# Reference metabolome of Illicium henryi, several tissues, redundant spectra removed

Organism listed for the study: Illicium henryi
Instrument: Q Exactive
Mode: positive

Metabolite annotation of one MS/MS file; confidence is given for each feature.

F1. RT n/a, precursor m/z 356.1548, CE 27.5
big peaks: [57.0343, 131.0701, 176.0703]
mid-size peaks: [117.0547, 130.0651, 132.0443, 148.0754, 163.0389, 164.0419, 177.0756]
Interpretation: Ion formula C13H26NO10+; adduct and structure open. (p = 1.00).
Peaks:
57.0343 = C3H5O+
117.0547 = C5H9O3+
131.0701 = C6H11O3+
163.0389 = C9H7O3+
176.0703 = C10H10NO2+
177.0756 = C7H13O5+

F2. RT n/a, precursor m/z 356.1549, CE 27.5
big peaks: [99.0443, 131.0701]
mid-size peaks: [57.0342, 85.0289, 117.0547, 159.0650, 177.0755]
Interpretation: Ion C13H26NO10+, likely [M+NH4]+ of C13H22O10; structure open. Likely class: Fatty Acyls. (p = 0.99).
Peaks:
57.0342 = C3H5O+
85.0289 = C4H5O2+
99.0443 = C5H7O2+
117.0547 = C5H9O3+
131.0701 = C6H11O3+
159.0650 = C7H11O4+
177.0755 = C7H13O5+

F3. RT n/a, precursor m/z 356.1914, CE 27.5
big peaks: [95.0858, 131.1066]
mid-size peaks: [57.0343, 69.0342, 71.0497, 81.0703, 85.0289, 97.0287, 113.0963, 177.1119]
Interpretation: Ion C14H30NO9+, likely [M+NH4]+ of C14H26O9; structure open. (p = 0.97).
Peaks:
57.0343 = C3H5O+
69.0342 = C4H5O+
71.0497 = C4H7O+
81.0703 = C6H9+
85.0289 = C4H5O2+
95.0858 = C7H11+
97.0287 = C5H5O2+
113.0963 = C7H13O+
131.1066 = C7H15O2+
177.1119 = C8H17O4+

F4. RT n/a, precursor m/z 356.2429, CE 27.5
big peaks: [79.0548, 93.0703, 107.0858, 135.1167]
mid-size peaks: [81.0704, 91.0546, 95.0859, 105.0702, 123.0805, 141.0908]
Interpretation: Ion C19H34NO5+, likely [M+NH4]+ of C19H30O5; structure open. (p = 0.97).
Peaks:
79.0548 = C6H7+
81.0704 = C6H9+
91.0546 = C7H7+
93.0703 = C7H9+
95.0859 = C7H11+
105.0702 = C8H9+
107.0858 = C8H11+
123.0805 = C8H11O+
135.1167 = C10H15+
141.0908 = C8H13O2+

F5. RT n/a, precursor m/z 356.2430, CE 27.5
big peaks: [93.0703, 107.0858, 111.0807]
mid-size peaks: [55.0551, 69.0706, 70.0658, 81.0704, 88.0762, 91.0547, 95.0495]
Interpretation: Ion formula C19H34NO5+; adduct and structure open. (p = 1.00).
Peaks:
55.0551 = C4H7+
69.0706 = C5H9+
81.0704 = C6H9+
91.0547 = C7H7+
93.0703 = C7H9+
95.0495 = C6H7O+
107.0858 = C8H11+
111.0807 = C7H11O+

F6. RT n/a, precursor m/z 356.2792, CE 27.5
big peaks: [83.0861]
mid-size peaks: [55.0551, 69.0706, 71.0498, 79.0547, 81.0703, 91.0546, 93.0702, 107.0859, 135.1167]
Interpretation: Ion C20H38NO4+, likely [M+NH4]+ of C20H34O4; structure open. (p = 0.82).
Peaks:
55.0551 = C4H7+
69.0706 = C5H9+
71.0498 = C4H7O+
79.0547 = C6H7+
81.0703 = C6H9+
83.0861 = C6H11+
91.0546 = C7H7+
93.0702 = C7H9+
107.0859 = C8H11+
135.1167 = C10H15+

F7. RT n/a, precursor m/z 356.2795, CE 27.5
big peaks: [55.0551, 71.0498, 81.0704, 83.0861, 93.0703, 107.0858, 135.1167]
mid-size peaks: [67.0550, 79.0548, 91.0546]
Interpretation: Ion C20H38NO4+, likely [M+NH4]+ of C20H34O4; structure open. (p = 0.82).
Peaks:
55.0551 = C4H7+
67.0550 = C5H7+
71.0498 = C4H7O+
79.0548 = C6H7+
81.0704 = C6H9+
83.0861 = C6H11+
91.0546 = C7H7+
93.0703 = C7H9+
107.0858 = C8H11+
135.1167 = C10H15+

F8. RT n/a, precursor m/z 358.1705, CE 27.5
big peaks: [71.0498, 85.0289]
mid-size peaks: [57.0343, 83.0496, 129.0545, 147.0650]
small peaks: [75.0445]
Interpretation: Ion C13H28NO10+, likely [M+NH4]+ of C13H24O10; structure open. Likely class: Organooxygen compounds. (p = 0.99).
Peaks:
57.0343 = C3H5O+
71.0498 = C4H7O+
75.0445 = C3H7O2+
83.0496 = C5H7O+
85.0289 = C4H5O2+
129.0545 = C6H9O3+
147.0650 = C6H11O4+

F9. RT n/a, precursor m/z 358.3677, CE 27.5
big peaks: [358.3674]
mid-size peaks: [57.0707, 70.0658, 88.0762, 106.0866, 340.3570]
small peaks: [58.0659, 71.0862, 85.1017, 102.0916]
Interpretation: Ion formula C22H48NO2+; adduct and structure open. (p = 1.00).
Peaks:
57.0707 = C4H9+
71.0862 = C5H11+
85.1017 = C6H13+
340.3570 = C22H46NO+ loss of H2O
358.3674 = precursor

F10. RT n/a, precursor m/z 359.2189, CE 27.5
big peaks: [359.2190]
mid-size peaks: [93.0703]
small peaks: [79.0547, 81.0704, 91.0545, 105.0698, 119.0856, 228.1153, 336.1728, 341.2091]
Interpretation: Ion C20H32NaO4+, likely [M+Na]+ of C20H32O4; structure open. (p = 0.98).
Peaks:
79.0547 = C6H7+
81.0704 = C6H9+
91.0545 = C7H7+
93.0703 = C7H9+
105.0698 = C8H9+
119.0856 = C9H11+
341.2091 = C20H30NaO3+ loss of H2O
359.2190 = precursor

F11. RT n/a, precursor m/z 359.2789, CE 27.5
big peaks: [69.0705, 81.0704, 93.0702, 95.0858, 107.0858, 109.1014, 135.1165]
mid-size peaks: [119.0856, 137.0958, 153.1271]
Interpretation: Level 3: related to FA 18:1;O2, with +C2H4O (+44.0262 Da). Ion C20H39O5+, neutral C20H38O5. The scaffold is a hypothesis.
Peaks:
69.0705 = C5H9+
81.0704 = C6H9+
93.0702 = C7H9+
95.0858 = C7H11+
107.0858 = C8H11+
109.1014 = C8H13+
119.0856 = C9H11+
135.1165 = C10H15+
137.0958 = C9H13O+
153.1271 = C10H17O+

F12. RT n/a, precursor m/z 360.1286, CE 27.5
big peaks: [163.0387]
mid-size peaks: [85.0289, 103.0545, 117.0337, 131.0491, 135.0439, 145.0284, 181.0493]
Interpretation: Glucocaffeic acid, O=C(O)C=Cc1ccc(OC2OC(CO)C(O)C(O)C2O)c(O)c1 or a close isomer (C15H18O9, [M+NH4]+). Likely class: Organooxygen compounds. (p = 0.91).
Peaks:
85.0289 = C4H5O2+
103.0545 = C8H7+
117.0337 = C8H5O+
131.0491 = C9H7O+
135.0439 = C8H7O2+
145.0284 = C9H5O2+
163.0387 = C9H7O3+
181.0493 = C9H9O4+
Candidates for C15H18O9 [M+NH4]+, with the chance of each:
Glucocaffeic acid, O=C(O)C=Cc1ccc(OC2OC(CO)C(O)C(O)C2O)c(O)c1 (22%)
Caffeic acid 3-glucoside, O=C(O)C=Cc1ccc(O)c(OC2OC(CO)C(O)C(O)C2O)c1 (21%)
Caffeic acid hexoside, O=C(C=Cc1ccc(O)c(O)c1)OC1OC(CO)C(O)C(O)C1O (11%)
not listed (46%)

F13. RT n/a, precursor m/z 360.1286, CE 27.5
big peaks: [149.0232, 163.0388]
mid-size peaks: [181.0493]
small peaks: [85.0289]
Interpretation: Ion formula C15H22NO9+; adduct and structure open. Likely class: Organooxygen compounds. (p = 1.00).
Peaks:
85.0289 = C4H5O2+
149.0232 = C8H5O3+
163.0388 = C9H7O3+
181.0493 = C9H9O4+

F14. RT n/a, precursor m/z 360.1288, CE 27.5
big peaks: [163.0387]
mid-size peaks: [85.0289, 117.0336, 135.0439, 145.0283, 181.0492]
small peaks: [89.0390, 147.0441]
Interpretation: Glucocaffeic acid, O=C(O)C=Cc1ccc(OC2OC(CO)C(O)C(O)C2O)c(O)c1 or a close isomer (C15H18O9, [M+NH4]+). Likely class: Organooxygen compounds. (p = 0.92).
Peaks:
85.0289 = C4H5O2+
89.0390 = C7H5+
117.0336 = C8H5O+
135.0439 = C8H7O2+
145.0283 = C9H5O2+
147.0441 = C9H7O2+
163.0387 = C9H7O3+
181.0492 = C9H9O4+
Candidates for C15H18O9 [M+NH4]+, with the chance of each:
Glucocaffeic acid, O=C(O)C=Cc1ccc(OC2OC(CO)C(O)C(O)C2O)c(O)c1 (22%)
Caffeic acid 3-glucoside, O=C(O)C=Cc1ccc(O)c(OC2OC(CO)C(O)C(O)C2O)c1 (21%)
Caffeic acid hexoside, O=C(C=Cc1ccc(O)c(O)c1)OC1OC(CO)C(O)C(O)C1O (11%)
not listed (46%)

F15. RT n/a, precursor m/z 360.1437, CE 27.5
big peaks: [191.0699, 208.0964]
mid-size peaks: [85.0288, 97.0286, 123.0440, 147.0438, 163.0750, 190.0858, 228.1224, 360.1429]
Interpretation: Ion C19H22NO6+, likely [M+H]+ of C19H21NO6; structure open. Likely class: Flavonoids. (p = 0.91).
Peaks:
85.0288 = C4H5O2+
97.0286 = C5H5O2+
123.0440 = C7H7O2+
147.0438 = C9H7O2+
163.0750 = C10H11O2+
190.0858 = C11H12NO2+
191.0699 = C11H11O3+
208.0964 = C11H14NO3+
360.1429 = precursor
Candidates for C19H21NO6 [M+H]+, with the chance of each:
Oc1ccc(C2Oc3cc(O)c(C4CCCN4)c(O)c3CC2O)cc1O (in silico) (12%)
Oc1ccc(C2Oc3c(c(O)cc(O)c3C3CCCN3)CC2O)cc1O (in silico) (3%)
not listed (85%)

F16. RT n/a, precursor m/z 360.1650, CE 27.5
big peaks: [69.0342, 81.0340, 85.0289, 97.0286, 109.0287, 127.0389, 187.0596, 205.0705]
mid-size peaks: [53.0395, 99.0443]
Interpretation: Ion C16H26NO8+, likely [M+NH4]+ of C16H22O8; structure open. (p = 0.97).
Peaks:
53.0395 = C4H5+
69.0342 = C4H5O+
81.0340 = C5H5O+
85.0289 = C4H5O2+
97.0286 = C5H5O2+
99.0443 = C5H7O2+
109.0287 = C6H5O2+
127.0389 = C6H7O3+
187.0596 = C8H11O5+
205.0705 = C8H13O6+

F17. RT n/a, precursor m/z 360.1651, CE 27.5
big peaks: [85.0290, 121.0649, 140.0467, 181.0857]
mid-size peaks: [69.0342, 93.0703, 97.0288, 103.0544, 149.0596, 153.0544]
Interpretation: Ion C16H26NO8+, likely [M+NH4]+ of C16H22O8; structure open. Likely class: Organooxygen compounds. (p = 1.00).
Peaks:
69.0342 = C4H5O+
85.0290 = C4H5O2+
93.0703 = C7H9+
97.0288 = C5H5O2+
103.0544 = C8H7+
121.0649 = C8H9O+
140.0467 = C7H8O3+•
149.0596 = C9H9O2+
153.0544 = C8H9O3+
181.0857 = C10H13O3+

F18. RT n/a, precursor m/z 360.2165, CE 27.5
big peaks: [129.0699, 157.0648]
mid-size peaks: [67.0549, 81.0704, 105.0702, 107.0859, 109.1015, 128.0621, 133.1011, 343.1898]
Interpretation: Ion C21H30NO4+, likely [M+NH4]+ of C21H26O4; structure open. (p = 0.84).
Peaks:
67.0549 = C5H7+
81.0704 = C6H9+
105.0702 = C8H9+
107.0859 = C8H11+
109.1015 = C8H13+
128.0621 = C10H8+•
129.0699 = C10H9+
133.1011 = C10H13+
157.0648 = C11H9O+
343.1898 = C21H27O4+ loss of NH3

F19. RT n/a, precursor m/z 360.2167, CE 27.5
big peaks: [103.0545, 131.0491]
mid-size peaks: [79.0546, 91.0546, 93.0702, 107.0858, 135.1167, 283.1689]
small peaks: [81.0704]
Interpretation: Ion formula C21H30NO4+; adduct and structure open. (p = 1.00).
Peaks:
79.0546 = C6H7+
81.0704 = C6H9+
91.0546 = C7H7+
93.0702 = C7H9+
103.0545 = C8H7+
107.0858 = C8H11+
131.0491 = C9H7O+
135.1167 = C10H15+
283.1689 = C19H23O2+ loss of C2H7NO2

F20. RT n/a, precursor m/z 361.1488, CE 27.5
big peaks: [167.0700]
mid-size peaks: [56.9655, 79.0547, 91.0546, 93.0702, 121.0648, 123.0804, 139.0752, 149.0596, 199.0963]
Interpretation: Level 3: related to the [M+H]+ ion of Verbenalin, COC(=O)C1=COC(OC2OC(CO)C(O)C(O)C2O)C2C(C)CC(=O)C12, with -CO (-27.9949 Da). Likely C16H24O9, observed as [M+H]+. The scaffold is a hypothesis.
Peaks:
79.0547 = C6H7+
91.0546 = C7H7+
93.0702 = C7H9+
121.0648 = C8H9O+
123.0804 = C8H11O+
139.0752 = C8H11O2+
149.0596 = C9H9O2+
167.0700 = C9H11O3+
199.0963 = C10H15O4+

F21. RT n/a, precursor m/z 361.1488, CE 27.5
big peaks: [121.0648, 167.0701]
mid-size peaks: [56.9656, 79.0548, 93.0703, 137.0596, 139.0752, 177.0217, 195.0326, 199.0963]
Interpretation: Ion C16H25O9+, likely [M+H]+ of C16H24O9; structure open. (p = 0.92).
Peaks:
79.0548 = C6H7+
93.0703 = C7H9+
121.0648 = C8H9O+
137.0596 = C8H9O2+
139.0752 = C8H11O2+
167.0701 = C9H11O3+
199.0963 = C10H15O4+
Candidates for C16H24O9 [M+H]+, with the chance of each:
COC(=O)C1=COC(OC2OC(CO)C(O)C(O)C2O)C2CCCC12 (in silico) (13%)
not listed (87%)

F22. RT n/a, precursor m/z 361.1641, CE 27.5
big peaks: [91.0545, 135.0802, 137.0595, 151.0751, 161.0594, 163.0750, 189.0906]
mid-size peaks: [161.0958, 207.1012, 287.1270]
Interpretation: Ion formula C20H25O6+; adduct and structure open. (p = 1.00).
Peaks:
91.0545 = C7H7+
135.0802 = C9H11O+
137.0595 = C8H9O2+
151.0751 = C9H11O2+
161.0594 = C10H9O2+
161.0958 = C11H13O+
163.0750 = C10H11O2+
189.0906 = C12H13O2+
207.1012 = C12H15O3+

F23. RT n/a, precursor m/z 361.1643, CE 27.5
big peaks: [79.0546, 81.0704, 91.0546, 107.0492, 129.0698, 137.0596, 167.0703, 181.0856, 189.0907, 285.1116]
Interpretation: Ion formula C20H25O6+; adduct and structure open. (p = 1.00).
Peaks:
79.0546 = C6H7+
81.0704 = C6H9+
91.0546 = C7H7+
107.0492 = C7H7O+
129.0698 = C10H9+
137.0596 = C8H9O2+
167.0703 = C9H11O3+
181.0856 = C10H13O3+
189.0907 = C12H13O2+
285.1116 = C17H17O4+ loss of C3H8O2

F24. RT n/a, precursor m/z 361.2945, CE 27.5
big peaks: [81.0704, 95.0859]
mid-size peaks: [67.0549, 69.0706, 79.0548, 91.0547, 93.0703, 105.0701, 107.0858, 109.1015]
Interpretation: Ion C20H41O5+, likely [M+H]+ of C20H40O5; structure open. Likely class: Prenol lipids. (p = 0.96).
Peaks:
67.0549 = C5H7+
69.0706 = C5H9+
79.0548 = C6H7+
81.0704 = C6H9+
91.0547 = C7H7+
93.0703 = C7H9+
95.0859 = C7H11+
105.0701 = C8H9+
107.0858 = C8H11+
109.1015 = C8H13+

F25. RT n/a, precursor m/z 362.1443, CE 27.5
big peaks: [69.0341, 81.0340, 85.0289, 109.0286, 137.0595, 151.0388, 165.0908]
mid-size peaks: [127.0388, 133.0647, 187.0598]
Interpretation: Ion C15H24NO9+, likely [M+NH4]+ of C15H20O9; structure open. (p = 0.99).
Peaks:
69.0341 = C4H5O+
81.0340 = C5H5O+
85.0289 = C4H5O2+
109.0286 = C6H5O2+
127.0388 = C6H7O3+
133.0647 = C9H9O+
137.0595 = C8H9O2+
151.0388 = C8H7O3+
165.0908 = C10H13O2+
187.0598 = C8H11O5+

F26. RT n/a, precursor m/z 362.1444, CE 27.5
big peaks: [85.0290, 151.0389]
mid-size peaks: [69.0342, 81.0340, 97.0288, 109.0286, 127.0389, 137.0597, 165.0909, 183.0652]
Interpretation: Ion C15H24NO9+, likely [M+NH4]+ of C15H20O9; structure open. (p = 0.99).
Peaks:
69.0342 = C4H5O+
81.0340 = C5H5O+
85.0290 = C4H5O2+
97.0288 = C5H5O2+
109.0286 = C6H5O2+
127.0389 = C6H7O3+
137.0597 = C8H9O2+
151.0389 = C8H7O3+
165.0909 = C10H13O2+
183.0652 = C9H11O4+

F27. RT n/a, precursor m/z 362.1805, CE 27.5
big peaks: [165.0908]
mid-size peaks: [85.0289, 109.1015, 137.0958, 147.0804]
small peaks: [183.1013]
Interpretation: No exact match. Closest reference: Salicin, OCc1ccccc1OC1OC(CO)C(O)C(O)C1O ([M+NH4]+ 304.1391), shifted by +58.0419 (+C3H6O). Ion C16H28NO8+, neutral C16H24O8. The scaffold is a hypothesis.
Peaks:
85.0289 = C4H5O2+
137.0958 = C9H13O+
165.0908 = C10H13O2+

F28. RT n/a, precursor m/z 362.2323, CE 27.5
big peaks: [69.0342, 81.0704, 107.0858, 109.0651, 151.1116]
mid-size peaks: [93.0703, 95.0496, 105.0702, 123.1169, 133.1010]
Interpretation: Ion C21H32NO4+, likely [M+NH4]+ of C21H28O4; structure open. (p = 0.91).
Peaks:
69.0342 = C4H5O+
81.0704 = C6H9+
93.0703 = C7H9+
95.0496 = C6H7O+
105.0702 = C8H9+
107.0858 = C8H11+
109.0651 = C7H9O+
123.1169 = C9H15+
133.1010 = C10H13+
151.1116 = C10H15O+

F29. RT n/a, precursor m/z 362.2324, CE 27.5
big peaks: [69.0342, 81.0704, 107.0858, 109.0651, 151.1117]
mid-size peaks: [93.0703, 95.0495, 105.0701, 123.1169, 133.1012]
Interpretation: Ion C21H32NO4+, likely [M+NH4]+ of C21H28O4; structure open. (p = 0.91).
Peaks:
69.0342 = C4H5O+
81.0704 = C6H9+
93.0703 = C7H9+
95.0495 = C6H7O+
105.0701 = C8H9+
107.0858 = C8H11+
109.0651 = C7H9O+
123.1169 = C9H15+
133.1012 = C10H13+
151.1117 = C10H15O+

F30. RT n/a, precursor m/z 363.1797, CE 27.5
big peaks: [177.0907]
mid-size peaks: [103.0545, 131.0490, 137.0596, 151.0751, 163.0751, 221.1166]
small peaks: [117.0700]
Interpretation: Ion C20H27O6+, likely [M+H]+ of C20H26O6; structure open. (p = 0.98).
Peaks:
103.0545 = C8H7+
117.0700 = C9H9+
131.0490 = C9H7O+
137.0596 = C8H9O2+
151.0751 = C9H11O2+
163.0751 = C10H11O2+
177.0907 = C11H13O2+
221.1166 = C13H17O3+

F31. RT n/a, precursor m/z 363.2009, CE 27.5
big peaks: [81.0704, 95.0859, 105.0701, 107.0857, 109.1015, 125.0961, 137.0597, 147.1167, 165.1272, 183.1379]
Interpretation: Best ion formula, uncertain: C17H31O8+. (p = 0.64).
Peaks:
81.0704 = C6H9+
95.0859 = C7H11+
105.0701 = C8H9+
107.0857 = C8H11+
109.1015 = C8H13+
125.0961 = C8H13O+
137.0597 = C8H9O2+
147.1167 = C11H15+
165.1272 = C11H17O+
183.1379 = C11H19O2+

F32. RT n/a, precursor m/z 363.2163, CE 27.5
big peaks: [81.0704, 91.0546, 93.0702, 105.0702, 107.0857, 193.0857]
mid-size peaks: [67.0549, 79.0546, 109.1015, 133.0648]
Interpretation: Ion C21H31O5+, likely [M+H]+ of C21H30O5; structure open. (p = 0.81).
Peaks:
67.0549 = C5H7+
79.0546 = C6H7+
81.0704 = C6H9+
91.0546 = C7H7+
93.0702 = C7H9+
105.0702 = C8H9+
107.0857 = C8H11+
109.1015 = C8H13+
133.0648 = C9H9O+
193.0857 = C11H13O3+

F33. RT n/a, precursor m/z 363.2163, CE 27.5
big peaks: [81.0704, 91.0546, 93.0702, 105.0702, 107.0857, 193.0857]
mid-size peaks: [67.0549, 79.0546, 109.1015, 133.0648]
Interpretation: Ion C21H31O5+, likely [M+H]+ of C21H30O5; structure open. (p = 0.81).
Peaks:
67.0549 = C5H7+
79.0546 = C6H7+
81.0704 = C6H9+
91.0546 = C7H7+
93.0702 = C7H9+
105.0702 = C8H9+
107.0857 = C8H11+
109.1015 = C8H13+
133.0648 = C9H9O+
193.0857 = C11H13O3+

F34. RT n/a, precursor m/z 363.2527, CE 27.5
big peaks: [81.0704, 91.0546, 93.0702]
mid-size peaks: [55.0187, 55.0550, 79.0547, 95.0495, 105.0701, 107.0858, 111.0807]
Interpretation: Ion formula C22H35O4+; adduct and structure open. (p = 1.00).
Peaks:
55.0187 = C3H3O+
55.0550 = C4H7+
79.0547 = C6H7+
81.0704 = C6H9+
91.0546 = C7H7+
93.0702 = C7H9+
95.0495 = C6H7O+
105.0701 = C8H9+
107.0858 = C8H11+
111.0807 = C7H11O+

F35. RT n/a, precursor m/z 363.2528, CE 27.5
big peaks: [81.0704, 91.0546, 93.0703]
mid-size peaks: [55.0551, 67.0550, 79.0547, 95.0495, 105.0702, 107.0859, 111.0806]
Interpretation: Ion formula C22H35O4+; adduct and structure open. (p = 0.99).
Peaks:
55.0551 = C4H7+
67.0550 = C5H7+
79.0547 = C6H7+
81.0704 = C6H9+
91.0546 = C7H7+
93.0703 = C7H9+
95.0495 = C6H7O+
105.0702 = C8H9+
107.0859 = C8H11+
111.0806 = C7H11O+

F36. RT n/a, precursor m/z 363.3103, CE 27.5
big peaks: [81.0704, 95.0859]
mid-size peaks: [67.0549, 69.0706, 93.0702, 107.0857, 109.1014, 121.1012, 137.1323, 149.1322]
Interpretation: Ion C20H43O5+, likely [M+H]+ of C20H42O5; structure open. (p = 0.93).
Peaks:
67.0549 = C5H7+
69.0706 = C5H9+
81.0704 = C6H9+
93.0702 = C7H9+
95.0859 = C7H11+
107.0857 = C8H11+
109.1014 = C8H13+
121.1012 = C9H13+
137.1323 = C10H17+
149.1322 = C11H17+

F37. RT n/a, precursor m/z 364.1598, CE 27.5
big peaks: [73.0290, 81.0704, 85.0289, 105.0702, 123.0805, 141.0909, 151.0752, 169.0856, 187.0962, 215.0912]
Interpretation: Ion C15H26NO9+, likely [M+NH4]+ of C15H22O9; structure open. (p = 0.92).
Peaks:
73.0290 = C3H5O2+
81.0704 = C6H9+
85.0289 = C4H5O2+
105.0702 = C8H9+
123.0805 = C8H11O+
141.0909 = C8H13O2+
151.0752 = C9H11O2+
169.0856 = C9H13O3+
187.0962 = C9H15O4+
215.0912 = C10H15O5+

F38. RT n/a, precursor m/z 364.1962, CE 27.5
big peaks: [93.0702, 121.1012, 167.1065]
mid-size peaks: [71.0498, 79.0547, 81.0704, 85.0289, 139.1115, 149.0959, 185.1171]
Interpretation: [M+NH4]+ of C16H26O8. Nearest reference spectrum [(2S,3R,4S,5S,6R)-3,4,5-trihydroxy-6-(hydroxymethyl)oxan-2-yl] (2E,6E)-8-hydroxy-2,6-dimethylocta-2,6-dienoate, CC(=CCO)CCC=C(C)C(=O)OC1OC(CO)C(O)C(O)C1O; the fit is partial, so an isomer is as likely. Belongs to Lipids and lipid-like molecules > Prenol lipids.
Peaks:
79.0547 = C6H7+
81.0704 = C6H9+
85.0289 = C4H5O2+
93.0702 = C7H9+
121.1012 = C9H13+
139.1115 = C9H15O+
149.0959 = C10H13O+
167.1065 = C10H15O2+
185.1171 = C10H17O3+
